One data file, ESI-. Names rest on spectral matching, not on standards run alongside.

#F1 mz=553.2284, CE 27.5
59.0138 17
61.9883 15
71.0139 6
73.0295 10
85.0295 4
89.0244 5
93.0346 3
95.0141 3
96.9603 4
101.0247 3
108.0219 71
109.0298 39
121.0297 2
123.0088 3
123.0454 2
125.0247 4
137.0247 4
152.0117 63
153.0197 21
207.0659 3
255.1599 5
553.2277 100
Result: The ion is C27H37O12-.

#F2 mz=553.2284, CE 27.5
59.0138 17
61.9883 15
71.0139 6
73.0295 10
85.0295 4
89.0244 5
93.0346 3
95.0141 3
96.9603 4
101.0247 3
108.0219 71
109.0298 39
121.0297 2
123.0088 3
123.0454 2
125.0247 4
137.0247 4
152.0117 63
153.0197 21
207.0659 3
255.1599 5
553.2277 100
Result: The ion is C27H37O12-.

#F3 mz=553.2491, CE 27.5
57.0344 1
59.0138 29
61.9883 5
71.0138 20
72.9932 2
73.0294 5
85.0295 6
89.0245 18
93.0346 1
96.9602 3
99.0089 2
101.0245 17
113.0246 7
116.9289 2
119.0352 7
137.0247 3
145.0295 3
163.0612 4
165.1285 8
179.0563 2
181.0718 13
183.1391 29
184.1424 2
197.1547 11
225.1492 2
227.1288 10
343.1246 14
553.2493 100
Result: The ion is C24H41O14-.

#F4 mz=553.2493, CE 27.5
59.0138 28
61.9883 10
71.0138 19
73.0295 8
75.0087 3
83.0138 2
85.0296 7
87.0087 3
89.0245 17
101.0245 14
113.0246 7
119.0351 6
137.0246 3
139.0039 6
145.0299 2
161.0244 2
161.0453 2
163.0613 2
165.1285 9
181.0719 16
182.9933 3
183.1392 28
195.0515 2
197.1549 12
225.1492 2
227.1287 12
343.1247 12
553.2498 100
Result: The ion is C24H41O14-.

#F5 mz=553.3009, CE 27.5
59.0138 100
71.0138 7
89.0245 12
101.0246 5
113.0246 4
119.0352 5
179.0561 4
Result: Best ion formula, uncertain: C29H45O10-.

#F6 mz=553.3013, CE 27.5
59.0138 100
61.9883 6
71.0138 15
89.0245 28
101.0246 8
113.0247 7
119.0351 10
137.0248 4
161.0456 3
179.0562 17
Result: Best ion formula, uncertain: C29H45O10-.

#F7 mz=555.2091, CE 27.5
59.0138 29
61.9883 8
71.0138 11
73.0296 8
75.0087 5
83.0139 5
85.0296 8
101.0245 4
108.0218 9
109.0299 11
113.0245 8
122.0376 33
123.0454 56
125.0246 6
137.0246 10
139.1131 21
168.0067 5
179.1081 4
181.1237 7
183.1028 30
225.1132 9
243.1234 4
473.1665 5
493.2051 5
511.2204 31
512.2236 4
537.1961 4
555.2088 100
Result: The ion is C26H35O13-.

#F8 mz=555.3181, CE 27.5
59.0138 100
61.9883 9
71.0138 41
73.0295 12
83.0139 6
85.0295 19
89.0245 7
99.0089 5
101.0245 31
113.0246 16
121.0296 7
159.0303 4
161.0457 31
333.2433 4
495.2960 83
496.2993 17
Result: C29H47O10-; most likely C27H44O8 as [M+CH3COO]-. No structure assigned.

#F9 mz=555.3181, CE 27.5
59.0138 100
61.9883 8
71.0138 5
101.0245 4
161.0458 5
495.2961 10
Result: The ion is C29H47O10-.

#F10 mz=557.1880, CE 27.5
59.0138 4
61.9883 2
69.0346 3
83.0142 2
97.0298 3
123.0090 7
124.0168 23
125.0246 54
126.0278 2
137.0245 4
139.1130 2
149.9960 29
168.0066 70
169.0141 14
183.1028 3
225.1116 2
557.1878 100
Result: C25H33O14-; most likely C25H34O14 as [M-H]-. No structure assigned.

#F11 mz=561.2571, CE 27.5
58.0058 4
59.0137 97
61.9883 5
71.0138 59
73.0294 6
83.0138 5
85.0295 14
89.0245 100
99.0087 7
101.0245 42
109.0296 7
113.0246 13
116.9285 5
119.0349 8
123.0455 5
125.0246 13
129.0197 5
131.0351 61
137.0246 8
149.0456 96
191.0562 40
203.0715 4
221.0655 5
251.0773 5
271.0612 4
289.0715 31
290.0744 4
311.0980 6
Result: The ion is C26H41O13-.

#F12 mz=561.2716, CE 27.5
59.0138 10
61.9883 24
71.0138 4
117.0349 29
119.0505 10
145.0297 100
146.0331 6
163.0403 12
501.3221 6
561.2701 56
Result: The ion is C30H41O10-.

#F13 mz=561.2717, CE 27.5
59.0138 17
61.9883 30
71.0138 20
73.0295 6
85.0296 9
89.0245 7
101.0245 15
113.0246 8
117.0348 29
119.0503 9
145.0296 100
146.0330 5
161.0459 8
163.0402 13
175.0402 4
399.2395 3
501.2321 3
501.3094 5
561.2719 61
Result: The ion is C30H41O10-.

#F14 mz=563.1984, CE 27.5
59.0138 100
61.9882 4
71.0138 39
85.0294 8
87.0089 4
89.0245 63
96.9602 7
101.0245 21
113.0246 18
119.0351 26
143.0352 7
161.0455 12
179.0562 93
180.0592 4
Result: The ion is C24H35O15-.

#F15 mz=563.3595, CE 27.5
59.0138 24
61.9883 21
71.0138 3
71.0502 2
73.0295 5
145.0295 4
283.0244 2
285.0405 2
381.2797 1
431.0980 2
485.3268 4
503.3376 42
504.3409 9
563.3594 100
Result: The ion is C32H51O8-.

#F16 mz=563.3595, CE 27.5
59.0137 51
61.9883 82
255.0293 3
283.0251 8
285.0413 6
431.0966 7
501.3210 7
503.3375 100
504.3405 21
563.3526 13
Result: The ion is C32H51O8-.

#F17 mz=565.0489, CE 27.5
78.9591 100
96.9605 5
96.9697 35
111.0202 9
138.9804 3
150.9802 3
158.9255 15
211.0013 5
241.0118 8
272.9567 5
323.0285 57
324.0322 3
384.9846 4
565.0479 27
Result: C15H24N2O17P2, seen as [M-H]-. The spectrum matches Uridine diphosphate glucose, O=c1ccn(C2OC(COP(=O)(O)OP(=O)(O)OC3OC(CO)C(O)C(O)C3O)C(O)C2O)c(=O)[nH]1 (MSI level 2). No standard was run, so an isomer is possible. Class: Nucleosides, nucleotides, and analogues / Pyrimidine nucleotides.

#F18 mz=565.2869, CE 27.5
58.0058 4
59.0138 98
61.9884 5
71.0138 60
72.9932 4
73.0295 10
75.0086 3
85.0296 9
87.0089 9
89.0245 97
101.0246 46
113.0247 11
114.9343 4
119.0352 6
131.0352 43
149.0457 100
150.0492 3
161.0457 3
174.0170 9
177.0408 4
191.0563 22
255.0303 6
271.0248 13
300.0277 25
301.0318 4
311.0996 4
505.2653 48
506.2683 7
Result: The ion is C26H45O13-.

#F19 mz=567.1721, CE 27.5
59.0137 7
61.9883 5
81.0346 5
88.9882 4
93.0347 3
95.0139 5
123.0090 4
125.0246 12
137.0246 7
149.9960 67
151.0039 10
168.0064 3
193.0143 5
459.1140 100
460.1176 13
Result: C26H31O14-; most likely C26H32O14 as [M-H]-. No structure assigned.

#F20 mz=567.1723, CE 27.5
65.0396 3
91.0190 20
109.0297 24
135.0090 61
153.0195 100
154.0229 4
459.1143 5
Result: C26H31O14-; most likely C26H32O14 as [M-H]-. No structure assigned.

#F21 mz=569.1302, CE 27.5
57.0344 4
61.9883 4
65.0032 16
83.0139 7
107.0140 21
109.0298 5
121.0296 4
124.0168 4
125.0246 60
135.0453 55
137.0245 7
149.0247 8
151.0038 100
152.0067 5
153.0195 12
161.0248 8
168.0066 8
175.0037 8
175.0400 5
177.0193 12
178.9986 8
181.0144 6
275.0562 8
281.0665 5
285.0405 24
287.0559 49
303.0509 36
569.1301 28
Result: C28H25O13-; most likely C28H26O13 as [M-H]-. No structure assigned. Likely class: Flavonoids.
Candidates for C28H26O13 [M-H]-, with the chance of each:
- O=C(OCC1OC(Oc2cc(O)c3c(c2)OC(c2ccc(O)c(O)c2)CC3=O)C(O)C(O)C1O)c1ccc(O)cc1 (in silico) 0.15
- other 0.85

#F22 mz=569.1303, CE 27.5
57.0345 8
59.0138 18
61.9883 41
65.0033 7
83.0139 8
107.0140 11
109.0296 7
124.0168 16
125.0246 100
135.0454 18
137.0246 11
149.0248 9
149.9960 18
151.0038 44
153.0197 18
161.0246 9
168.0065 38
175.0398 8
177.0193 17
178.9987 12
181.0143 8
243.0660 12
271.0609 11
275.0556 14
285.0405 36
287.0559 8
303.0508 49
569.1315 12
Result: The ion is C28H25O13-.
